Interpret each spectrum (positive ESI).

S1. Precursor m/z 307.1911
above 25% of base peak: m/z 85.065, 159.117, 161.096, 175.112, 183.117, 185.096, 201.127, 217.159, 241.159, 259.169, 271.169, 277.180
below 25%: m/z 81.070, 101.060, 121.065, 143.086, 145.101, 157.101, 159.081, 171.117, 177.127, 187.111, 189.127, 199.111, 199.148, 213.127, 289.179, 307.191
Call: Composition C18H27O4+; not identified further. (p = 1.00). RT = 4.7 min.
Peaks:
- 81.070 = C6H9+
- 85.065 = C5H9O+
- 101.060 = C5H9O2+
- 121.065 = C8H9O+
- 143.086 = C11H11+
- 145.101 = C11H13+
- 157.101 = C12H13+
- 159.081 = C11H11O+
- 159.117 = C12H15+
- 161.096 = C11H13O+
- 171.117 = C13H15+
- 175.112 = C12H15O+
- 177.127 = C12H17O+
- 187.111 = C13H15O+
- 189.127 = C13H17O+
- 199.148 = C15H19+
- 201.127 = C14H17O+
- 213.127 = C15H17O+
- 217.159 = C15H21O+
- 241.159 = C17H21O+
- 259.169 = C17H23O2+
- 271.169 = C18H23O2+
- 277.180 = C17H25O3+
- 289.179 = C18H25O3+
- 307.191 = precursor

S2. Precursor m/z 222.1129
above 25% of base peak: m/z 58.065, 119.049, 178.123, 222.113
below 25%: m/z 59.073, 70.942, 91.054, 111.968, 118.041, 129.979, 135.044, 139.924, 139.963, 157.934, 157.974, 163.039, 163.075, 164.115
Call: Composition C12H16NO3+; not identified further. (p = 1.00). RT = 4.8 min.
Peaks:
- 58.065 = C3H8N+
- 91.054 = C7H7+
- 119.049 = C8H7O+
- 135.044 = C8H7O2+
- 163.039 = C9H7O3+
- 163.075 = C10H11O2+
- 178.123 = C11H16NO+
- 222.113 = precursor

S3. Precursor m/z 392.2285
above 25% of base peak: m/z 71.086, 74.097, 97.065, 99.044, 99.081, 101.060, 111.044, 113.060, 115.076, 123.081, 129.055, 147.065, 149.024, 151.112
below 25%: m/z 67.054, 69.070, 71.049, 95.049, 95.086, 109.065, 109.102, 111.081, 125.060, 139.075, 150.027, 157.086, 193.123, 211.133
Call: Composition C18H34NO8+; not identified further. (p = 0.97). RT = 4.7 min.
Peaks:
- 67.054 = C5H7+
- 69.070 = C5H9+
- 71.049 = C4H7O+
- 71.086 = C5H11+
- 95.049 = C6H7O+
- 95.086 = C7H11+
- 97.065 = C6H9O+
- 99.044 = C5H7O2+
- 99.081 = C6H11O+
- 101.060 = C5H9O2+
- 109.065 = C7H9O+
- 109.102 = C8H13+
- 111.044 = C6H7O2+
- 111.081 = C7H11O+
- 113.060 = C6H9O2+
- 115.076 = C6H11O2+
- 123.081 = C8H11O+
- 125.060 = C7H9O2+
- 129.055 = C6H9O3+
- 139.075 = C8H11O2+
- 147.065 = C6H11O4+
- 149.024 = C8H5O3+
- 151.112 = C10H15O+
- 157.086 = C8H13O3+
- 193.123 = C12H17O2+
- 211.133 = C12H19O3+

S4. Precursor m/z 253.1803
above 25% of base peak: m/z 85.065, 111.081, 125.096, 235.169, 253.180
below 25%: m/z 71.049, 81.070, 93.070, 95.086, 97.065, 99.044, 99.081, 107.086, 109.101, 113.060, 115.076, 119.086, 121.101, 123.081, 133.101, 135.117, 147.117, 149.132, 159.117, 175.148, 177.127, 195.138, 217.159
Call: Composition C15H25O3+; not identified further. (p = 1.00). RT = 4.8 min.
Peaks:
- 71.049 = C4H7O+
- 81.070 = C6H9+
- 85.065 = C5H9O+
- 93.070 = C7H9+
- 95.086 = C7H11+
- 97.065 = C6H9O+
- 99.044 = C5H7O2+
- 99.081 = C6H11O+
- 107.086 = C8H11+
- 109.101 = C8H13+
- 111.081 = C7H11O+
- 113.060 = C6H9O2+
- 115.076 = C6H11O2+
- 119.086 = C9H11+
- 121.101 = C9H13+
- 123.081 = C8H11O+
- 125.096 = C8H13O+
- 133.101 = C10H13+
- 135.117 = C10H15+
- 147.117 = C11H15+
- 149.132 = C11H17+
- 159.117 = C12H15+
- 175.148 = C13H19+
- 177.127 = C12H17O+
- 195.138 = C12H19O2+
- 217.159 = C15H21O+
- 235.169 = C15H23O2+
- 253.180 = precursor

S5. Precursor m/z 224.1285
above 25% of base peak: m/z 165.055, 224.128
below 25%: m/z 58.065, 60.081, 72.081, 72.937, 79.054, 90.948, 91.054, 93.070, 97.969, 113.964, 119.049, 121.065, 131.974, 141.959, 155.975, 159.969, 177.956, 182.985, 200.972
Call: Composition C12H18NO3+; not identified further. (p = 1.00). RT = 4.8 min.
Peaks:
- 58.065 = C3H8N+
- 60.081 = C3H10N+
- 72.081 = C4H10N+
- 79.054 = C6H7+
- 91.054 = C7H7+
- 93.070 = C7H9+
- 119.049 = C8H7O+
- 121.065 = C8H9O+
- 165.055 = C9H9O3+
- 224.128 = precursor

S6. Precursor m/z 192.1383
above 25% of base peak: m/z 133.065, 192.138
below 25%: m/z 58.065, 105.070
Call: Composition C12H18NO+; not identified further. (p = 0.91). RT = 4.8 min.
Peaks:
- 58.065 = C3H8N+
- 105.070 = C8H9+
- 133.065 = C9H9O+
- 192.138 = precursor
Possible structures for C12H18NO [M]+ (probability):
- (4-acetylphenyl)methyl-trimethylazanium, CC(=O)c1ccc(C[N+](C)(C)C)cc1 (30%)
- not listed (70%)

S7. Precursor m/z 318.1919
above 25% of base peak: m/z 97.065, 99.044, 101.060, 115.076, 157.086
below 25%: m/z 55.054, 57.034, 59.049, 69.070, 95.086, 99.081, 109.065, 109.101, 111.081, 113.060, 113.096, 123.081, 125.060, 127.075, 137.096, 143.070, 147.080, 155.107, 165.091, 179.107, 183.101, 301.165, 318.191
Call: Composition C15H28NO6+; not identified further. (p = 0.98). RT = 4.8 min.
Peaks:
- 55.054 = C4H7+
- 57.034 = C3H5O+
- 59.049 = C3H7O+
- 69.070 = C5H9+
- 95.086 = C7H11+
- 97.065 = C6H9O+
- 99.044 = C5H7O2+
- 99.081 = C6H11O+
- 101.060 = C5H9O2+
- 109.065 = C7H9O+
- 109.101 = C8H13+
- 111.081 = C7H11O+
- 113.060 = C6H9O2+
- 113.096 = C7H13O+
- 115.076 = C6H11O2+
- 123.081 = C8H11O+
- 125.060 = C7H9O2+
- 127.075 = C7H11O2+
- 137.096 = C9H13O+
- 143.070 = C7H11O3+
- 147.080 = C10H11O+
- 155.107 = C9H15O2+
- 157.086 = C8H13O3+
- 165.091 = C10H13O2+
- 183.101 = C10H15O3+
- 301.165 = C15H25O6+
- 318.191 = precursor

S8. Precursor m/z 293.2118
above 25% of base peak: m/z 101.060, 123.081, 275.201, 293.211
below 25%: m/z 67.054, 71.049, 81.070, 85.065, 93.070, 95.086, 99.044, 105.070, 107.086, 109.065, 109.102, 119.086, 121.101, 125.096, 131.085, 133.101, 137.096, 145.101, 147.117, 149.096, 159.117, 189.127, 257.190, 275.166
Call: Composition C18H29O3+; not identified further. (p = 1.00). RT = 4.8 min.
Peaks:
- 67.054 = C5H7+
- 71.049 = C4H7O+
- 81.070 = C6H9+
- 85.065 = C5H9O+
- 93.070 = C7H9+
- 95.086 = C7H11+
- 99.044 = C5H7O2+
- 101.060 = C5H9O2+
- 105.070 = C8H9+
- 107.086 = C8H11+
- 109.065 = C7H9O+
- 109.102 = C8H13+
- 119.086 = C9H11+
- 121.101 = C9H13+
- 123.081 = C8H11O+
- 125.096 = C8H13O+
- 131.085 = C10H11+
- 133.101 = C10H13+
- 137.096 = C9H13O+
- 145.101 = C11H13+
- 147.117 = C11H15+
- 149.096 = C10H13O+
- 159.117 = C12H15+
- 189.127 = C13H17O+
- 257.190 = C18H25O+
- 275.201 = C18H27O2+
- 293.211 = precursor

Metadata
Species named by the depositors: Cyanobacteria
Mass spectrometer: Q Exactive
Study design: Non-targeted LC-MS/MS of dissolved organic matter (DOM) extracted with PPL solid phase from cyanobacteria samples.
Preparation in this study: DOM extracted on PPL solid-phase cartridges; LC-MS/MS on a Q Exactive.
Material: dissolved organic matter PPL extract
Extract: PPL solid phase extraction
Dataset: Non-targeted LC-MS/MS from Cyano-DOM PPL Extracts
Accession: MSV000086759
